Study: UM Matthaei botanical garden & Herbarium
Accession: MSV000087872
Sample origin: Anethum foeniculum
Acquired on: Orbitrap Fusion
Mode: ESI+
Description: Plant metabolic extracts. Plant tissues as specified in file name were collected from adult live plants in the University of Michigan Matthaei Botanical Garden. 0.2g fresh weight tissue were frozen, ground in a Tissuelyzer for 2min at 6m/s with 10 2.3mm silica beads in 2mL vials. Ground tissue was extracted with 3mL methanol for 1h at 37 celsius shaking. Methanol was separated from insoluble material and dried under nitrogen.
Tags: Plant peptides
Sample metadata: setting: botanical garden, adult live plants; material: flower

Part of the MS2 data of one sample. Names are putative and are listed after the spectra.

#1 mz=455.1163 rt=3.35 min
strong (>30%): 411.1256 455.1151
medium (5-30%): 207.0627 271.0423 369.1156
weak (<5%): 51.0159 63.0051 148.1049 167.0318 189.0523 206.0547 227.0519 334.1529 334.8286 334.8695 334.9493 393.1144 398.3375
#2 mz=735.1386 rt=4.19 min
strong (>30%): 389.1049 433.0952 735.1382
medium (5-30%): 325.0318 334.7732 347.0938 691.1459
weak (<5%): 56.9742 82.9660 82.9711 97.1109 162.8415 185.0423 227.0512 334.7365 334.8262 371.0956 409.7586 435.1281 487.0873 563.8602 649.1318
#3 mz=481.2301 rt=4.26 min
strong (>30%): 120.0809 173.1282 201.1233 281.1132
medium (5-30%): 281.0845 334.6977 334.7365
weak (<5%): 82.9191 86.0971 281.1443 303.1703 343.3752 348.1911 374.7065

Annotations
1 (455.1163): C18H24NaO12+; most likely C18H24O12 as [M+Na]+. No structure assigned.
Candidates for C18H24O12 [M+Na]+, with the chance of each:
- COc1cc(CO)cc(OC)c1OC1OC(COC(=O)CC(=O)O)C(O)C(O)C1O (in silico) 0.19
- not listed 0.81
2 (735.1386): C30H32NaO20+; most likely C30H32O20 as [M+Na]+. No structure assigned.
Candidates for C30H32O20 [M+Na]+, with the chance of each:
- O=C(O)CC(=O)OCC1OC(OC2C(Oc3c(-c4ccc(O)c(O)c4)oc4cc(O)cc(O)c4c3=O)OC(CO)C(O)C2O)C(O)C(O)C1O (in silico) 0.06
- O=C(O)CC(=O)OCC1OC(Oc2c(-c3ccc(O)c(O)c3)oc3cc(O)cc(O)c3c2=O)C(OC2OC(CO)C(O)C(O)C2O)C(O)C1O (in silico) 0.04
- not listed 0.90
3 (481.2301): C22H33N4O8+; most likely C22H32N4O8 as [M+H]+. No structure assigned. Likely class: Polypeptides.
Candidates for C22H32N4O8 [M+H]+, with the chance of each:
- CC(C)CC(NC(=O)C(N)CO)C(=O)NC(Cc1ccccc1)C(=O)NC(CC(=O)O)C(=O)O (in silico) 0.15
- CCC(C)C(NC(=O)C(N)CO)C(=O)NC(Cc1ccccc1)C(=O)NC(CC(=O)O)C(=O)O (in silico) 0.06
- not listed 0.79
